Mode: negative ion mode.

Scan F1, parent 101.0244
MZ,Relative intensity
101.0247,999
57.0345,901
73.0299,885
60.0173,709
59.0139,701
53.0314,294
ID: The ion is C4H5O3-. Observed at 254 s. Collision energy 40.
Peaks:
- m/z 57.0345 C3H5O-
- m/z 59.0139 C2H3O2-
- m/z 73.0299 C3H5O2-
- m/z 101.0247 C4H5O3- precursor

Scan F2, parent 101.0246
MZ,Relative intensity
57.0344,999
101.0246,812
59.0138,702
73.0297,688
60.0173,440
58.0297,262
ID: The ion is C4H5O3-. Observed at 242 s. Collision energy 40.
Peaks:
- m/z 57.0344 C3H5O-
- m/z 59.0138 C2H3O2-
- m/z 73.0297 C3H5O2-
- m/z 101.0246 C4H5O3- precursor

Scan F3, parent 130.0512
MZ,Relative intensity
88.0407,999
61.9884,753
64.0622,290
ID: The ion is C5H8NO3-. Observed at 254 s. Collision energy 40.
Peaks:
- m/z 88.0407 C3H6NO2-

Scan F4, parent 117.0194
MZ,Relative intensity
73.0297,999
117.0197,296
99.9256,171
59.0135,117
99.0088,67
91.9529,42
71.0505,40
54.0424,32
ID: The ion is C4H5O4-. Observed at 269 s. Collision energy 40.
Peaks:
- m/z 59.0135 C2H3O2-
- m/z 73.0297 C3H5O2-
- m/z 99.0088 C4H3O3-
- m/z 117.0197 C4H5O4- precursor

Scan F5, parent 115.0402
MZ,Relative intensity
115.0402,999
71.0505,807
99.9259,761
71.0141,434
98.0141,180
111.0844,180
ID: The ion is C5H7O3-. Observed at 274 s. Collision energy 40.
Peaks:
- m/z 71.0141 C3H3O2-
- m/z 71.0505 C4H7O-
- m/z 115.0402 C5H7O3- precursor

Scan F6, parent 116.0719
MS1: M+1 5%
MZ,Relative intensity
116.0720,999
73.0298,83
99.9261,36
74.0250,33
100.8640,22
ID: The ion is C5H10NO2-. Observed at 252 s. Collision energy 40.
Peaks:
- m/z 73.0298 C3H5O2-
- m/z 74.0250 C2H4NO2-
- m/z 116.0720 C5H10NO2- precursor

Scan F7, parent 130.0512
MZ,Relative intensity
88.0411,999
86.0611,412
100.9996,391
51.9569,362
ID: The ion is C5H8NO3-. Class: Carboxylic acids and derivatives. Observed at 242 s. Collision energy 40.
Peaks:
- m/z 86.0611 C4H8NO-
- m/z 88.0411 C3H6NO2-

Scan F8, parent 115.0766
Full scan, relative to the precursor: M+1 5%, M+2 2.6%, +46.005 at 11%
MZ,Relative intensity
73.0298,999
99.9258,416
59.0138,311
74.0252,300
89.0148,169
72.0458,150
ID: Ion C6H11O2-, likely [M-H]- of C6H12O2; structure open. Observed at 241 s. Collision energy 40.
Structure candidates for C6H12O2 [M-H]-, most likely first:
- propyl propanoate, CCCOC(=O)CC, p=0.30
- Isopropyl propionate, CCC(=O)OC(C)C, p=0.06
- other, p=0.64
Peaks:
- m/z 59.0138 C2H3O2-
- m/z 73.0298 C3H5O2-

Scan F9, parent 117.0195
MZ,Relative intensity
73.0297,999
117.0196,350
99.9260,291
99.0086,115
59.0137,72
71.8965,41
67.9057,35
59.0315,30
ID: The ion is C4H5O4-. Observed at 281 s. Collision energy 40.
Peaks:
- m/z 59.0137 C2H3O2-
- m/z 73.0297 C3H5O2-
- m/z 99.0086 C4H3O3-
- m/z 117.0196 C4H5O4- precursor

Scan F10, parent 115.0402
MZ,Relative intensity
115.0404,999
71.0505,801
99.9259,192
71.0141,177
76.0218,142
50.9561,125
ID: The ion is C5H7O3-. Observed at 251 s. Collision energy 40.
Peaks:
- m/z 71.0141 C3H3O2-
- m/z 71.0505 C4H7O-
- m/z 115.0404 C5H7O3- precursor

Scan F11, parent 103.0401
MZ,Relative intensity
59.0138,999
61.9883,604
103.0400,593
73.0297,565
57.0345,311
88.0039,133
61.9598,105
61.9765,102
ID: The ion is C4H7O3-. Observed at 247 s. Collision energy 40.
Peaks:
- m/z 57.0345 C3H5O-
- m/z 59.0138 C2H3O2-
- m/z 73.0297 C3H5O2-
- m/z 103.0400 C4H7O3- precursor

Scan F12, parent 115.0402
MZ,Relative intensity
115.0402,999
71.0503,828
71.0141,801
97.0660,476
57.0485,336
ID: The ion is C5H7O3-. Observed at 239 s. Collision energy 40.
Peaks:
- m/z 71.0141 C3H3O2-
- m/z 71.0503 C4H7O-
- m/z 115.0402 C5H7O3- precursor

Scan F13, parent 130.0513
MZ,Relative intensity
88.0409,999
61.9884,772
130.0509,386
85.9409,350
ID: The ion is C5H8NO3-. Observed at 266 s. Collision energy 40.
Peaks:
- m/z 88.0409 C3H6NO2-
- m/z 130.0509 C5H8NO3- precursor

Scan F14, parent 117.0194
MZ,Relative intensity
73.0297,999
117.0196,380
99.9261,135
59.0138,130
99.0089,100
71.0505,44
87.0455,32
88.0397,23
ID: The ion is C4H5O4-. Observed at 246 s. Collision energy 40.
Peaks:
- m/z 59.0138 C2H3O2-
- m/z 73.0297 C3H5O2-
- m/z 99.0089 C4H3O3-
- m/z 117.0196 C4H5O4- precursor

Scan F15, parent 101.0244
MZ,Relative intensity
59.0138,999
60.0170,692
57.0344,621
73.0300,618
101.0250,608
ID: The ion is C4H5O3-. Observed at 271 s. Collision energy 40.
Peaks:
- m/z 57.0344 C3H5O-
- m/z 59.0138 C2H3O2-
- m/z 73.0300 C3H5O2-
- m/z 101.0250 C4H5O3- precursor

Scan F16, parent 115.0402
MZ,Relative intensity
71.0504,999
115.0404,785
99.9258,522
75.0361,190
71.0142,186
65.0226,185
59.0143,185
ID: The ion is C5H7O3-. Observed at 262 s. Collision energy 40.
Peaks:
- m/z 59.0143 C2H3O2-
- m/z 71.0142 C3H3O2-
- m/z 71.0504 C4H7O-
- m/z 115.0404 C5H7O3- precursor

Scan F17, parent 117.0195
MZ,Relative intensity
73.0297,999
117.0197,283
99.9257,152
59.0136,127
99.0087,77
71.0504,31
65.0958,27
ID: The ion is C4H5O4-. Observed at 257 s. Collision energy 40.
Peaks:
- m/z 59.0136 C2H3O2-
- m/z 73.0297 C3H5O2-
- m/z 99.0087 C4H3O3-
- m/z 117.0197 C4H5O4- precursor

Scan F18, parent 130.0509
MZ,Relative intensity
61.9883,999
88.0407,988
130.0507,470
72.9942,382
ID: The ion is C5H8NO3-. Observed at 278 s. Collision energy 40.
Peaks:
- m/z 88.0407 C3H6NO2-
- m/z 130.0507 C5H8NO3- precursor

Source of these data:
Source: Mus musculus
Mass spectrometer: Thermo Q Exactive Plus Orbitrap
Sample: material: bone marrow-derived macrophages; genotype: wild type; time: 16 hours; dose: 20 ng/mL; treatment: IL-4; chromatography: HILIC; XBridge Amide (100 x 4.6mm, 3.5um)
Title: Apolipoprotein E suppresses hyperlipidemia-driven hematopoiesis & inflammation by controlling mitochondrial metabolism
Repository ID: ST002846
